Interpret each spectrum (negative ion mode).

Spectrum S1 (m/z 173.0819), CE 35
93.034 100 C6H5O-
111.081 65 C7H11O-
83.050 18 C5H7O-
173.082 16 C8H13O4- (precursor)
57.034 10 C3H5O-
129.092 10 C7H13O2-
126.008 8
58.971 7
Call: Composition C8H13O4-; not identified further. Elutes at 8.0 min.

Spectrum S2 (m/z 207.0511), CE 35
73.029 100 C3H5O2-
161.045 38 C6H9O5-
59.014 30 C2H3O2-
135.030 28 C4H7O5-
75.008 26 C2H3O3-
162.983 25
85.029 19 C4H5O2-
75.003 18
118.993 16
71.014 14 C3H3O2-
115.135 14
101.024 13 C4H5O3-
Call: Composition C7H11O7-; not identified further. Elutes at 8.0 min.

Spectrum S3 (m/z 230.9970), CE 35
151.040 100 C8H7O3-
92.026 38 C6H4O-•
184.950 21
136.016 18 C7H4O3-•
156.955 14
140.960 9
79.957 9
96.960 8 HO4S-
230.996 6 C8H7O6S- (precursor)
198.899 4
229.210 3
51.972 3
110.976 3
76.084 3
Call: C8H7O6S-; most likely C8H8O6S as [M-H]-. No structure assigned. Elutes at 8.0 min.
Chance of each structure for C8H8O6S [M-H]-: methyl-4-hydroxybenzoate O-sulfate, COC(=O)c1ccc(OS(=O)(=O)O)cc1: 0.27; Vanillin-4-sulfate, COc1cc(C=O)ccc1OS(=O)(=O)O: 0.04; COC(=O)c1cccc(OS(=O)(=O)O)c1 (in silico): 0.04; other: 0.65

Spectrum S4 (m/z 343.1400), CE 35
163.061 100 C6H11O5-
101.024 54 C4H5O3-
85.029 41 C4H5O2-
59.014 40 C2H3O2-
297.135 24
73.029 13 C3H5O2-
71.014 12 C3H3O2-
100.007 9
309.708 9
81.888 9
125.155 8
185.885 8
237.270 8
Call: Composition C16H23O8-; not identified further. Elutes at 8.0 min.

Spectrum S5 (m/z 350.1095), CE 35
87.008 100 C3H3O3-
170.045 11 C7H8NO4-
98.061 10 C5H8NO-
57.009 6
230.891 5
168.922 5
76.093 5
136.877 5
Call: C13H20NO10-; most likely C13H21NO10 as [M-H]-. No structure assigned. Class: Organooxygen compounds. Elutes at 8.0 min.
Chance of each structure for C13H21NO10 [M-H]-: N-Acetyl-9-O-acetylneuraminic acid, CC(=O)NC1C(O)CC(O)(C(=O)O)OC1C(O)C(O)COC(C)=O: 0.47; 7-O-Acetyl-N-acetylneuraminic acid, CC(=O)NC1C(O)CC(O)(C(=O)O)OC1C(OC(C)=O)C(O)CO: 0.10; CC(=O)NC(C(O)CC(=O)C(=O)O)C(O)C(O)C(O)COC(C)=O: 0.05; CC(=O)NC1C(O)CC(O)(C(=O)O)OC1C(O)C(CO)OC(C)=O: 0.04; CC(=O)NC1C(OC(C)=O)CC(O)(C(=O)O)OC1C(O)C(O)CO: 0.03; other: 0.31

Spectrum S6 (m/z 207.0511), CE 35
73.029 100 C3H5O2-
59.014 45 C2H3O2-
161.045 44 C6H9O5-
101.024 39 C4H5O3-
101.941 29
118.993 23
75.008 17 C2H3O3-
162.983 17
124.915 14
190.847 14
75.003 14
Call: Composition C7H11O7-; not identified further. Class: Organooxygen compounds. Elutes at 8.1 min.

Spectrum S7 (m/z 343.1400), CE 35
297.134 100 C15H21O6-
163.061 74 C6H11O5-
101.024 57 C4H5O3-
73.029 50 C3H5O2-
59.014 47 C2H3O2-
85.029 34 C4H5O2-
71.014 32 C3H3O2-
97.029 12
89.024 7 C3H5O3-
113.024 6 C5H5O3-
69.034 6 C4H5O-
115.040 5 C5H7O3-
103.040 5 C4H7O3-
57.034 4 C3H5O-
Call: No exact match. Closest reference: 2-Phenylethyl D-rutinoside, CC1OC(OCC2OC(OCCc3ccccc3)C(O)C(O)C2O)C(O)C(O)C1O ([M+HCOO]- 475.1821), shifted by -132.0423 (-C5H8O4). Likely C15H22O6, observed as [M+HCOO]-. The scaffold is a hypothesis. Elutes at 8.1 min.

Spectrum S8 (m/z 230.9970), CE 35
151.040 100 C8H7O3-
92.026 29 C6H4O-•
136.016 16 C7H4O3-•
184.950 14
140.960 12
156.955 11
96.960 8 HO4S-
230.997 6 C8H7O6S- (precursor)
79.957 5
80.965 4
83.050 4
110.975 3
227.823 2
100.061 2
Call: C8H7O6S-; most likely C8H8O6S as [M-H]-. No structure assigned. Elutes at 8.1 min.
Chance of each structure for C8H8O6S [M-H]-: methyl-4-hydroxybenzoate O-sulfate, COC(=O)c1ccc(OS(=O)(=O)O)cc1: 0.27; Vanillin-4-sulfate, COc1cc(C=O)ccc1OS(=O)(=O)O: 0.04; COC(=O)c1cccc(OS(=O)(=O)O)c1 (in silico): 0.04; other: 0.65

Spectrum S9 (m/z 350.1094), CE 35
87.008 100 C3H3O3-
98.061 12 C5H8NO-
170.045 7 C7H8NO4-
275.907 6
255.058 6
274.881 6
174.027 5
263.869 5
73.044 5
81.025 5
75.934 5
Call: C13H20NO10-; most likely C13H21NO10 as [M-H]-. No structure assigned. Class: Organooxygen compounds. Elutes at 8.1 min.
Chance of each structure for C13H21NO10 [M-H]-: N-Acetyl-9-O-acetylneuraminic acid, CC(=O)NC1C(O)CC(O)(C(=O)O)OC1C(O)C(O)COC(C)=O: 0.49; 7-O-Acetyl-N-acetylneuraminic acid, CC(=O)NC1C(O)CC(O)(C(=O)O)OC1C(OC(C)=O)C(O)CO: 0.14; CC(=O)NC1C(O)CC(O)(C(=O)O)OC1C(O)C(CO)OC(C)=O: 0.05; CC(=O)NC1C(OC(C)=O)CC(O)(C(=O)O)OC1C(O)C(O)CO: 0.04; other: 0.28

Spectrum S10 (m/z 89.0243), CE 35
89.024 100 C3H5O3- (precursor)
71.014 3 C3H3O2-
87.009 2
60.909 1
Call: C3H5O3-; most likely C3H6O3 as [M-H]-. No structure assigned. Elutes at 8.1 min.
Chance of each structure for C3H6O3 [M-H]-: Lactic acid, CC(O)C(=O)O: 0.49; Dihydroxyacetone, O=C(CO)CO: 0.08; other: 0.43

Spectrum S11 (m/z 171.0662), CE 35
127.076 100 C7H11O2-
79.957 15
171.066 10 C8H11O4- (precursor)
102.956 3
50.954 3
128.012 3
79.046 3
Call: C8H11O4-; most likely C8H12O4 as [M-H]-. No structure assigned. Elutes at 8.1 min.

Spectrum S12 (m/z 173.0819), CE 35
129.092 100 C7H13O2-
93.034 72 C6H5O-
173.082 41 C8H13O4- (precursor)
85.946 9
79.957 8
83.931 7
155.071 6 C8H11O3-
104.953 6
98.001 6
107.858 5
Call: Composition C8H13O4-; not identified further. Elutes at 8.2 min.

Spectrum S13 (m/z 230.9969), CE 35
151.040 100 C8H7O3-
92.026 32 C6H4O-•
136.016 22 C7H4O3-•
184.950 14
96.960 8 HO4S-
230.997 8 C8H7O6S- (precursor)
140.960 8
79.957 7
83.050 7 C5H7O-
156.955 6
118.155 2
80.965 2
Call: C8H7O6S-; most likely C8H8O6S as [M-H]-. No structure assigned. Elutes at 8.2 min.
Chance of each structure for C8H8O6S [M-H]-: methyl-4-hydroxybenzoate O-sulfate, COC(=O)c1ccc(OS(=O)(=O)O)cc1: 0.27; Vanillin-4-sulfate, COc1cc(C=O)ccc1OS(=O)(=O)O: 0.04; COC(=O)c1cccc(OS(=O)(=O)O)c1 (in silico): 0.04; other: 0.65

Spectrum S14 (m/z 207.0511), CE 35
73.029 100 C3H5O2-
93.034 43 C6H5O-
161.045 34 C6H9O5-
75.008 28 C2H3O3-
137.024 26
71.013 26 C3H3O2-
101.024 22 C4H5O3-
59.014 21 C2H3O2-
135.030 20 C4H7O5-
161.062 17
135.045 14
71.044 12
135.829 12
Call: Composition C7H11O7-; not identified further. Elutes at 8.2 min.

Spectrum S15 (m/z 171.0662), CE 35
127.076 100 C7H11O2-
79.957 26
171.066 12 C8H11O4- (precursor)
102.956 7
65.979 5
115.137 5
Call: C8H11O4-; most likely C8H12O4 as [M-H]-. No structure assigned. Elutes at 8.2 min.

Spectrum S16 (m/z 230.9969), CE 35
151.040 100 C8H7O3-
92.026 32 C6H4O-•
136.016 18 C7H4O3-•
184.950 15
156.955 12
96.960 9 HO4S-
140.960 7
230.997 6 C8H7O6S- (precursor)
79.957 6
83.050 4 C5H7O-
Call: C8H7O6S-; most likely C8H8O6S as [M-H]-. No structure assigned. Elutes at 8.3 min.
Chance of each structure for C8H8O6S [M-H]-: methyl-4-hydroxybenzoate O-sulfate, COC(=O)c1ccc(OS(=O)(=O)O)cc1: 0.27; Vanillin-4-sulfate, COc1cc(C=O)ccc1OS(=O)(=O)O: 0.04; COC(=O)c1cccc(OS(=O)(=O)O)c1 (in silico): 0.04; other: 0.65

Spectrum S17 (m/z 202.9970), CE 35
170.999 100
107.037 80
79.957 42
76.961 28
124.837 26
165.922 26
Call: Unknown. Elutes at 8.3 min.

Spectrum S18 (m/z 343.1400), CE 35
163.061 100 C6H11O5-
101.024 61 C4H5O3-
297.134 52 C15H21O6-
71.013 44 C3H3O2-
59.013 39 C2H3O2-
85.029 30 C4H5O2-
73.029 23 C3H5O2-
113.024 10 C5H5O3-
237.915 9
76.875 8
61.947 8
89.106 7
89.968 7
83.997 7
Call: Composition C16H23O8-; not identified further. Elutes at 8.3 min.

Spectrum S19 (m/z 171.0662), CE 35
127.076 100 C7H11O2-
79.957 19
171.066 9 C8H11O4- (precursor)
96.993 8 C4HO3-
152.975 5
100.998 5
102.957 5
Call: C8H11O4-; most likely C8H12O4 as [M-H]-. No structure assigned. Elutes at 8.3 min.

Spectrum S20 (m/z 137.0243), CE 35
93.034 100 C6H5O-
137.024 12 C7H5O3- (precursor)
65.039 4 C5H5-
124.118 3
75.037 2
116.036 2
82.011 2
82.874 2
Call: Composition C7H5O3-; not identified further. Elutes at 8.3 min.
Chance of each structure for C7H6O3 [M-H]-: Salicylic acid, O=C(O)c1ccccc1O: 0.05; 4-Hydroxybenzoic acid, O=C(O)c1ccc(O)cc1: 0.04; 7-oxabicyclo[4.1.0]hepta-2,4-diene-2-carboxylic acid, O=C(O)C1=CC=CC2OC12: 0.04; other: 0.87

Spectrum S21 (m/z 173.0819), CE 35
93.034 100 C6H5O-
79.957 15
85.946 9
129.092 9 C7H13O2-
101.941 8
Call: Composition C8H13O4-; not identified further. Elutes at 8.4 min.

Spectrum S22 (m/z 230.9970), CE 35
151.040 100 C8H7O3-
92.026 32 C6H4O-•
136.016 21 C7H4O3-•
184.950 12
156.955 9
96.960 8 HO4S-
230.996 8 C8H7O6S- (precursor)
79.957 7
140.960 6
80.965 3
125.096 3
110.975 2
Call: C8H7O6S-; most likely C8H8O6S as [M-H]-. No structure assigned. Elutes at 8.4 min.
Chance of each structure for C8H8O6S [M-H]-: methyl-4-hydroxybenzoate O-sulfate, COC(=O)c1ccc(OS(=O)(=O)O)cc1: 0.27; Vanillin-4-sulfate, COc1cc(C=O)ccc1OS(=O)(=O)O: 0.04; COC(=O)c1cccc(OS(=O)(=O)O)c1 (in silico): 0.04; other: 0.65

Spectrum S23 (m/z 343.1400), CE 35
101.024 100 C4H5O3-
163.061 95 C6H11O5-
297.134 78 C15H21O6-
71.014 71 C3H3O2-
59.013 59 C2H3O2-
85.029 33 C4H5O2-
73.029 19 C3H5O2-
234.825 15
134.050 14
216.841 14
64.990 13
85.893 13
71.096 12
243.825 12
Call: Composition C16H23O8-; not identified further. Elutes at 8.4 min.

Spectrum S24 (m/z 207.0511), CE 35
73.029 100 C3H5O2-
161.045 68 C6H9O5-
93.034 64 C6H5O-
75.008 42 C2H3O3-
59.014 39 C2H3O2-
143.050 34
137.024 33
135.030 31 C4H7O5-
79.957 28
101.024 28 C4H5O3-
71.014 24 C3H3O2-
52.072 20
88.920 20
90.896 20
Call: Composition C7H11O7-; not identified further. Elutes at 8.4 min.

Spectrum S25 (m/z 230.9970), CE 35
151.040 100 C8H7O3-
92.026 29 C6H4O-•
136.016 19 C7H4O3-•
184.950 6
230.996 6 C8H7O6S- (precursor)
96.960 6 HO4S-
156.955 4
79.957 4
140.960 3
80.965 2
110.975 2
Call: C8H7O6S-; most likely C8H8O6S as [M-H]-. No structure assigned. Elutes at 8.5 min.
Chance of each structure for C8H8O6S [M-H]-: methyl-4-hydroxybenzoate O-sulfate, COC(=O)c1ccc(OS(=O)(=O)O)cc1: 0.27; Vanillin-4-sulfate, COc1cc(C=O)ccc1OS(=O)(=O)O: 0.04; COC(=O)c1cccc(OS(=O)(=O)O)c1 (in silico): 0.04; other: 0.65

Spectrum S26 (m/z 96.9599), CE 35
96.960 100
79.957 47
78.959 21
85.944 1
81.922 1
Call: Composition HO4S-; not identified further. May be an in-source fragment. Elutes at 8.5 min.

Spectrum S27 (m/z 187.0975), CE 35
125.097 100 C8H13O-
187.097 36 C9H15O4- (precursor)
107.050 17
97.066 16 C6H9O-
123.081 7 C8H11O-
57.034 6 C3H5O-
79.957 5
95.050 2 C6H7O-
Call: Neutral formula C9H16O4 ([M-H]-); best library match Azelaic acid, SMILES O=C(O)CCCCCCCC(=O)O. Elutes at 8.5 min.

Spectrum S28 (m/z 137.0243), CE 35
93.034 100 C6H5O-
65.039 9 C5H5-
137.024 8 C7H5O3- (precursor)
72.935 3
63.956 3
Call: C7H5O3-; most likely C7H6O3 as [M-H]-. No structure assigned. Elutes at 8.5 min.
Chance of each structure for C7H6O3 [M-H]-: Salicylic acid, O=C(O)c1ccccc1O: 0.36; 4-Hydroxybenzoic acid, O=C(O)c1ccc(O)cc1: 0.13; other: 0.51

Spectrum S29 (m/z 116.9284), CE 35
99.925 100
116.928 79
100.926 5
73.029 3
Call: No confident match or formula. Elutes at 8.5 min.

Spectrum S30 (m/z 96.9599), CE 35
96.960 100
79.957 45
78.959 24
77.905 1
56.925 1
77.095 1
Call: Composition HO4S-; not identified further. May be an in-source fragment. Elutes at 8.5 min.

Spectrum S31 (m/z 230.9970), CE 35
151.040 100 C8H7O3-
92.026 27 C6H4O-•
136.016 18 C7H4O3-•
230.996 7 C8H7O6S- (precursor)
184.950 6
156.955 5
96.960 4 HO4S-
79.957 3
140.960 3
110.975 3
Call: C8H7O6S-; most likely C8H8O6S as [M-H]-. No structure assigned. Elutes at 8.5 min.
Chance of each structure for C8H8O6S [M-H]-: methyl-4-hydroxybenzoate O-sulfate, COC(=O)c1ccc(OS(=O)(=O)O)cc1: 0.27; Vanillin-4-sulfate, COc1cc(C=O)ccc1OS(=O)(=O)O: 0.04; COC(=O)c1cccc(OS(=O)(=O)O)c1 (in silico): 0.04; other: 0.65

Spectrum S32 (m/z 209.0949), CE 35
78.959 100 O3P-
209.094 25 C8H18O4P- (precursor)
153.032 10 C4H10O4P-
205.943 7
153.919 7
162.093 6
196.792 6
62.916 6
61.948 6
101.006 5
Call: C8H18O4P-; most likely C8H19O4P as [M-H]-. No structure assigned. Elutes at 8.6 min.
Chance of each structure for C8H19O4P [M-H]-: Di-n-butyl phosphate, CCCCOP(=O)(O)OCCCC: 0.35; Octyl dihydrogen phosphate, CCCCCCCCOP(=O)(O)O: 0.06; other: 0.59

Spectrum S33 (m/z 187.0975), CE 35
107.050 100 C7H7O-
125.097 51 C8H13O-
187.097 34 C9H15O4- (precursor)
79.957 20
143.108 14 C8H15O2-
119.924 12
Call: C9H15O4-; most likely C9H16O4 as [M-H]-. No structure assigned. Elutes at 8.6 min.
Chance of each structure for C9H16O4 [M-H]-: 3,4-dimethylheptanedioic acid, CC(CCC(=O)O)C(C)CC(=O)O: 0.09; Azelaic acid, O=C(O)CCCCCCCC(=O)O: 0.05; other: 0.86

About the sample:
Source: Homo sapiens
Acquired on: Thermo Fusion Tribrid Orbitrap
Preparation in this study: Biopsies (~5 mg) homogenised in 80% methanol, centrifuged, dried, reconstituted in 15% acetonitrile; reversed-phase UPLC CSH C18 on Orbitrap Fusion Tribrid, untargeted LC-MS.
Run details: material: colon biopsy; clinical group: non-IBD control; treatment: none (non-IBD control); chromatography: Reversed phase; ACQUITY UPLC CSH C18 (100 x 1 mm, 1.7 um); factor: Control
Title: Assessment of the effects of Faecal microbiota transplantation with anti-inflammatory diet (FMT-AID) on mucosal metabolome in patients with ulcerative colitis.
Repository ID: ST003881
